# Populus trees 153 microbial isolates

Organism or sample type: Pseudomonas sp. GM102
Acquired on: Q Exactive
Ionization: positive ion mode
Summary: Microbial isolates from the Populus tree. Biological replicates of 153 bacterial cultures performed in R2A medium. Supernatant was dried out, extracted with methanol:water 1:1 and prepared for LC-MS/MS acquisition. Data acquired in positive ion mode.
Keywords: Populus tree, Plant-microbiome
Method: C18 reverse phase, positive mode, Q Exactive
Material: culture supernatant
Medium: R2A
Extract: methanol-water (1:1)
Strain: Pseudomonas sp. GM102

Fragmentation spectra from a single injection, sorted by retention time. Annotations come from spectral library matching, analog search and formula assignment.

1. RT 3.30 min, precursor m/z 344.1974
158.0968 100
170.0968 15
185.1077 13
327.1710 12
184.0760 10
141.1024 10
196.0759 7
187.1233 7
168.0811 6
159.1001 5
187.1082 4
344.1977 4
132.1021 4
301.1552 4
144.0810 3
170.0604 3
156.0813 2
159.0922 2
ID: C19H26N3O3+; most likely C19H25N3O3 as [M+H]+. No structure assigned. Likely class: Carboxylic acids and derivatives. (p = 1.00).
Peak formulas, by exact mass: 141.1024 C7H13N2O+; 158.0968 C11H12N+; 168.0811 C12H10N+; 170.0968 C12H12N+; 184.0760 C12H10NO+; 185.1077 C12H13N2+; 187.1082 C8H15N2O3+; 187.1233 C12H15N2+; 196.0759 C13H10NO+; 327.1710 C19H23N2O3+ (loss of NH3); 344.1977 C19H26N3O3+ (precursor)
Ranked candidates for C19H25N3O3 [M+H]+: CCC(C)C(NC(=O)C1Cc2c([nH]c3ccccc23)C(C)N1)C(=O)O (in silico): 0.11; CC(C)CC(NC(=O)C1Cc2c([nH]c3ccccc23)C(C)N1)C(=O)O (in silico): 0.03; not listed: 0.86

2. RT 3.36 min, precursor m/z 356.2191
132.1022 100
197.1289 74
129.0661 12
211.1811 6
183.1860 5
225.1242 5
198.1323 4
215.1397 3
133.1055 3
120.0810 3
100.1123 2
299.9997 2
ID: C17H30N3O5+; most likely C17H29N3O5 as [M+H]+. No structure assigned. (p = 0.91).
Peak formulas, by exact mass: 129.0661 C5H9N2O2+; 132.1022 C6H14NO2+; 183.1860 C11H23N2+; 197.1289 C10H17N2O2+; 211.1811 C12H23N2O+; 225.1242 C11H17N2O3+

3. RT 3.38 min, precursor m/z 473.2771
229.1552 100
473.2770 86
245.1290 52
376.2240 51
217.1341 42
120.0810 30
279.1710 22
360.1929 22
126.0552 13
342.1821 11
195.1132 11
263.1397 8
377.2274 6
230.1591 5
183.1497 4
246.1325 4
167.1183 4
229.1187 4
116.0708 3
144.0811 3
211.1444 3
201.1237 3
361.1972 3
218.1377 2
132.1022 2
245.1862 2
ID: C25H37N4O5+; most likely C25H36N4O5 as [M+H]+. No structure assigned. Likely class: Polypeptides. (p = 1.00).
Peak formulas, by exact mass: 126.0552 C6H8NO2+; 183.1497 C10H19N2O+; 195.1132 C10H15N2O2+; 217.1341 C13H17N2O+; 229.1552 C11H21N2O3+; 245.1290 C14H17N2O2+; 263.1397 C14H19N2O3+; 279.1710 C15H23N2O3+; 342.1821 C19H24N3O3+; 360.1929 C19H26N3O4+; 376.2240 C20H30N3O4+ (loss of C5H7NO); 473.2770 C25H37N4O5+ (precursor)

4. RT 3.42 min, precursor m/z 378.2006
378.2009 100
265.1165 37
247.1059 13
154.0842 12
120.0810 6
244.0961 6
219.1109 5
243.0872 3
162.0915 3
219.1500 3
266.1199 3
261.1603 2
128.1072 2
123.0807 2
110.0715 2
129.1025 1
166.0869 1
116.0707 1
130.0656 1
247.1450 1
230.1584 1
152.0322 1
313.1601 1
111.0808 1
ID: C17H29N3NaO5+; most likely C17H29N3O5 as [M+Na]+. No structure assigned. (p = 0.95).
Peak formulas, by exact mass: 110.0715 C5H8N3+; 123.0807 C8H11O+; 128.1072 C7H14NO+; 154.0842 C6H13NNaO2+; 162.0915 C10H12NO+; 219.1109 C10H16N2NaO2+; 219.1500 C13H19N2O+; 244.0961 C14H14NO3+; 247.1059 C11H16N2NaO3+; 261.1603 C15H21N2O2+; 265.1165 C11H18N2NaO4+; 378.2009 C17H29N3NaO5+ (precursor)
Ranked candidates for C17H29N3O5 [M+Na]+: CC(C)CC(NC(=O)C(CC(C)C)NC(=O)C1CCC(=O)N1)C(=O)O (in silico): 0.05; CCC(C)C(NC(=O)C1CCC(=O)N1)C(=O)NC(CC(C)C)C(=O)O (in silico): 0.04; CCC(C)C(NC(=O)C(NC(=O)C1CCC(=O)N1)C(C)CC)C(=O)O (in silico): 0.03; CCC(C)C(NC(=O)C(CC(C)C)NC(=O)C1CCC(=O)N1)C(=O)O (in silico): 0.03; not listed: 0.85

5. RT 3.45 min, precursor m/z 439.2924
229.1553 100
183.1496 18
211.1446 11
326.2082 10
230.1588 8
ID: C22H39N4O5+; most likely C22H38N4O5 as [M+H]+. No structure assigned. Likely class: Polypeptides. (p = 0.96).
Peak formulas, by exact mass: 183.1496 C10H19N2O+; 211.1446 C11H19N2O2+; 229.1553 C11H21N2O3+; 326.2082 C16H28N3O4+
Ranked candidates for C22H38N4O5 [M+H]+: CC(C)CC(N)C(=O)N1CCCC1C(=O)N1CCCC1C(=O)NC(CC(C)C)C(=O)O: 0.13; CCC(C)C(N)C(=O)N1CCCC1C(=O)N1CCCC1C(=O)NC(CC(C)C)C(=O)O (in silico): 0.06; CCC(C)C(N)C(=O)N1CCCC1C(=O)N1CCCC1C(=O)NC(C(=O)O)C(C)CC (in silico): 0.05; CCC(C)C(NC(=O)C1CCCN1C(=O)C1CCCN1C(=O)C(N)CC(C)C)C(=O)O (in silico): 0.04; not listed: 0.72

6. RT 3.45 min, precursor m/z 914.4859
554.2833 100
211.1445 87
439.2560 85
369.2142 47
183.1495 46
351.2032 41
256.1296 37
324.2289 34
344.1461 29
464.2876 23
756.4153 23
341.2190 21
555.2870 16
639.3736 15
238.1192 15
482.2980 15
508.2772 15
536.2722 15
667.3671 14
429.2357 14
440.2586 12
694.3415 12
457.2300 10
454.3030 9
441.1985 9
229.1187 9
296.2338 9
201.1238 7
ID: Unknown.

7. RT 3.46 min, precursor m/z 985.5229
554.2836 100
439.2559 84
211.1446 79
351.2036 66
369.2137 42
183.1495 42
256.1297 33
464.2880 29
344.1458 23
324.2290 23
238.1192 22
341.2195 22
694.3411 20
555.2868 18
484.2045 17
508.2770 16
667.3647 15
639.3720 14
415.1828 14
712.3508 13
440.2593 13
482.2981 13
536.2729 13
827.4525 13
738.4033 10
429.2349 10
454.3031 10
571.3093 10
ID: No annotation.

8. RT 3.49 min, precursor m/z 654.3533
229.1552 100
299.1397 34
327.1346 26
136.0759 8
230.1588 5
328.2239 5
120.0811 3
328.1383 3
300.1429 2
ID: Ion formula C34H48N5O8+; adduct and structure open. (p = 0.98).
Peak formulas, by exact mass: 136.0759 C8H10NO+; 229.1552 C11H21N2O3+; 299.1397 C17H19N2O3+; 327.1346 C18H19N2O4+; 328.2239 C16H30N3O4+

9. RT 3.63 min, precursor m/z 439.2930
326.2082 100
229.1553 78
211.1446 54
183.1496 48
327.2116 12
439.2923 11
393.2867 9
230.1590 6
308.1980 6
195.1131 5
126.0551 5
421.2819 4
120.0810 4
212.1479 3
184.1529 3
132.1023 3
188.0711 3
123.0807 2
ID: C22H39N4O5+; most likely C22H38N4O5 as [M+H]+. No structure assigned. Likely class: Polypeptides. (p = 0.99).
Peak formulas, by exact mass: 126.0551 C6H8NO2+; 183.1496 C10H19N2O+; 195.1131 C10H15N2O2+; 211.1446 C11H19N2O2+; 229.1553 C11H21N2O3+; 308.1980 C16H26N3O3+; 326.2082 C16H28N3O4+; 393.2867 C21H37N4O3+ (loss of CH2O2); 421.2819 C22H37N4O4+ (loss of H2O); 439.2923 C22H39N4O5+ (precursor)
Ranked candidates for C22H38N4O5 [M+H]+: CC(C)CC(N)C(=O)N1CCCC1C(=O)N1CCCC1C(=O)NC(CC(C)C)C(=O)O: 0.09; CCC(C)C(N)C(=O)N1CCCC1C(=O)N1CCCC1C(=O)NC(CC(C)C)C(=O)O (in silico): 0.07; CCC(C)C(NC(=O)C1CCCN1C(=O)C1CCCN1C(=O)C(N)CC(C)C)C(=O)O (in silico): 0.04; CCC(C)C(N)C(=O)N1CCCC1C(=O)N1CCCC1C(=O)NC(C(=O)O)C(C)CC (in silico): 0.04; not listed: 0.76

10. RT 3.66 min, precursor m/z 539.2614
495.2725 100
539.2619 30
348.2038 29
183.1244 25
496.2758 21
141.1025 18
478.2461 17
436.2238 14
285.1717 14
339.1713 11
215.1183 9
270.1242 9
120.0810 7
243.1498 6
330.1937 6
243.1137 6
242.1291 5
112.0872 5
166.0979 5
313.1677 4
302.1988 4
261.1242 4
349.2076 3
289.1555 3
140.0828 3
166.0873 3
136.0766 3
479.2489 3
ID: C27H35N6O6+; most likely C27H34N6O6 as [M+H]+. No structure assigned. Likely class: Carboxylic acids and derivatives. (p = 0.95).
Peak formulas, by exact mass: 112.0872 C5H10N3+; 141.1025 C7H13N2O+; 166.0979 C8H12N3O+; 183.1244 C8H15N4O+; 215.1183 C13H15N2O+; 242.1291 C14H16N3O+; 243.1137 C14H15N2O2+; 243.1498 C15H19N2O+; 270.1242 C15H16N3O2+; 285.1717 C16H21N4O+; 330.1937 C17H24N5O2+; 339.1713 C20H23N2O3+; 348.2038 C17H26N5O3+; 436.2238 C25H30N3O4+; 478.2461 C26H32N5O4+ (loss of CH3NO2); 495.2725 C26H35N6O4+ (loss of CO2); 539.2619 C27H35N6O6+ (precursor)

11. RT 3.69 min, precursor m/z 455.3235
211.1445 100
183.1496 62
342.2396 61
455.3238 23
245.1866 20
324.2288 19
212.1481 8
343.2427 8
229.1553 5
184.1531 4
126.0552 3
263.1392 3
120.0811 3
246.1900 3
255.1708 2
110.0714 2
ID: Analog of diprotin A (CCC(C)C(N)C(=O)N1CCCC1C(=O)NC(C(=O)O)C(C)CC); mass difference +113.0841, +C6H11NO. (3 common, 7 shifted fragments) Formula C23H42N4O5, [M+H]+. The scaffold is a hypothesis.
Peak formulas, by exact mass: 126.0552 C6H8NO2+; 183.1496 C10H19N2O+; 211.1445 C11H19N2O2+; 229.1553 C11H21N2O3+; 245.1866 C12H25N2O3+; 324.2288 C17H30N3O3+; 342.2396 C17H32N3O4+; 455.3238 C23H43N4O5+ (precursor)

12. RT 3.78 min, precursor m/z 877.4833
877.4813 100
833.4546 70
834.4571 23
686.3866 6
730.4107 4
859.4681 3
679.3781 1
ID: C43H66N8NaO10+; most likely C43H66N8O10 as [M+Na]+. No structure assigned. (p = 0.97).
Peak formulas, by exact mass: 730.4107 C34H57N7NaO9+; 877.4813 C43H66N8NaO10+ (precursor)

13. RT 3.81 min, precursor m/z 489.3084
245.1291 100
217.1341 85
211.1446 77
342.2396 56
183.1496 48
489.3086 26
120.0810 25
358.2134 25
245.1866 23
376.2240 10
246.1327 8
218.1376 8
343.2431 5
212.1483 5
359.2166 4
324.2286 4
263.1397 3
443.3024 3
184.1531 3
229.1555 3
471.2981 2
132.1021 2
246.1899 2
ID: C26H41N4O5+; most likely C26H40N4O5 as [M+H]+. No structure assigned. (p = 1.00).
Peak formulas, by exact mass: 183.1496 C10H19N2O+; 211.1446 C11H19N2O2+; 217.1341 C13H17N2O+; 245.1291 C14H17N2O2+; 245.1866 C12H25N2O3+; 342.2396 C17H32N3O4+; 358.2134 C20H28N3O3+; 376.2240 C20H30N3O4+; 489.3086 C26H41N4O5+ (precursor)

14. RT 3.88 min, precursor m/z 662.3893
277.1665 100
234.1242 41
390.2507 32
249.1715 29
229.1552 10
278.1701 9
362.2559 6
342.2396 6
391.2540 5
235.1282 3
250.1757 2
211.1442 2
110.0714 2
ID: No annotation.

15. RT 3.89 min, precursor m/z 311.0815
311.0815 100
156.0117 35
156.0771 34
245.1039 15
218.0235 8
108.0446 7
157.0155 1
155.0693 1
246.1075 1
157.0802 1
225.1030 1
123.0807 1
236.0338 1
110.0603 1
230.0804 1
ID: [M+H]+, C12H14N4O4S, COc1cc(NS(=O)(=O)c2ccc(N)cc2)nc(OC)n1, Sulfadimethoxine [level 2].
Peak formulas, by exact mass: 108.0446 C6H6NO+; 156.0117 C6H6NO2S+ (piece *S(=O)(=O)c1ccc(N)cc1); 156.0771 C6H10N3O2+ (piece *Nc1cc(OC)nc(OC)n1); 218.0235 C6H8N3O4S+ (piece *S(=O)(=O)Nc1cc(OC)nc(OC)n1); 245.1039 C12H13N4O2+ (loss of H2O2S); 311.0815 C12H15N4O4S+ (precursor)

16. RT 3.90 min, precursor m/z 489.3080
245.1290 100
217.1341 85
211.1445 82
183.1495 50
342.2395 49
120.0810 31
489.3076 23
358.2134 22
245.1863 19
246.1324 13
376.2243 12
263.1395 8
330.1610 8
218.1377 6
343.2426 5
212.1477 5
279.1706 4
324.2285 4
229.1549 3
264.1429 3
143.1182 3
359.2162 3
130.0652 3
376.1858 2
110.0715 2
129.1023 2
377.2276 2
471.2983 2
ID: C26H41N4O5+; most likely C26H40N4O5 as [M+H]+. No structure assigned. Likely class: Polypeptides. (p = 1.00).
Peak formulas, by exact mass: 183.1495 C10H19N2O+; 211.1445 C11H19N2O2+; 217.1341 C13H17N2O+; 245.1290 C14H17N2O2+; 245.1863 C12H25N2O3+; 263.1395 C14H19N2O3+; 342.2395 C17H32N3O4+; 358.2134 C20H28N3O3+; 376.2243 C20H30N3O4+; 489.3076 C26H41N4O5+ (precursor)

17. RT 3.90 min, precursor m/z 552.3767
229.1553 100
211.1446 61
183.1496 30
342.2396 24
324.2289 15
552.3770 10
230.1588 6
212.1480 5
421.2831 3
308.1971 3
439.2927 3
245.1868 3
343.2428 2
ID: C28H50N5O6+; most likely C28H49N5O6 as [M+H]+. No structure assigned. (p = 1.00).
Peak formulas, by exact mass: 183.1496 C10H19N2O+; 211.1446 C11H19N2O2+; 229.1553 C11H21N2O3+; 324.2289 C17H30N3O3+; 342.2396 C17H32N3O4+; 552.3770 C28H50N5O6+ (precursor)
Ranked candidates for C28H49N5O6 [M+H]+: CCC(C)C(N)C(=O)N1CCCC1C(=O)NC(C(=O)N1CCCC1C(=O)NC(C(=O)O)C(C)CC)C(C)CC (in silico): 0.10; CC(C)CC(NC(=O)C(CC(C)C)NC(=O)C1CCCN1C(=O)C(CC(C)C)NC(=O)C1CCCN1)C(=O)O: 0.04; not listed: 0.86

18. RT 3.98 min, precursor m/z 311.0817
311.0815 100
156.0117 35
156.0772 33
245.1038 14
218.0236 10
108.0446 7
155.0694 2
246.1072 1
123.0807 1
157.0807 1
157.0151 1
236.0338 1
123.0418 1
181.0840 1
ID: C12H14N4O4S, seen as [M+H]+. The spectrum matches Sulfadimethoxine, COc1cc(NS(=O)(=O)c2ccc(N)cc2)nc(OC)n1 (MSI level 2).
Peak formulas, by exact mass: 108.0446 C6H6NO+; 156.0117 C6H6NO2S+ (piece *S(=O)(=O)c1ccc(N)cc1); 156.0772 C6H10N3O2+ (piece *Nc1cc(OC)nc(OC)n1); 218.0236 C6H8N3O4S+ (piece *S(=O)(=O)Nc1cc(OC)nc(OC)n1); 245.1038 C12H13N4O2+ (loss of H2O2S); 311.0815 C12H15N4O4S+ (precursor)

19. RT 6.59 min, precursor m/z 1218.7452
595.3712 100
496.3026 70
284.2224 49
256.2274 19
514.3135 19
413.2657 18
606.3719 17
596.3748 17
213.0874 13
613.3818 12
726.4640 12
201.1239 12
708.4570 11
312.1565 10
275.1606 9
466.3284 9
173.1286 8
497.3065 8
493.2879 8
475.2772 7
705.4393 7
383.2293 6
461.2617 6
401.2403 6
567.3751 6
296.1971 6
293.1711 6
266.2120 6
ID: No confident match or formula.

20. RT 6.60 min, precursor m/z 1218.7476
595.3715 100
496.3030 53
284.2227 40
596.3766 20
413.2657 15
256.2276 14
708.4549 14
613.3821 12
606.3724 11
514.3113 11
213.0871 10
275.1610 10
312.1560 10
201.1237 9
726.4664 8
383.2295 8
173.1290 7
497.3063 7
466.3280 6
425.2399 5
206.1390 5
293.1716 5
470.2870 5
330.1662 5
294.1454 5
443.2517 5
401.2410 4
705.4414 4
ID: Unknown.
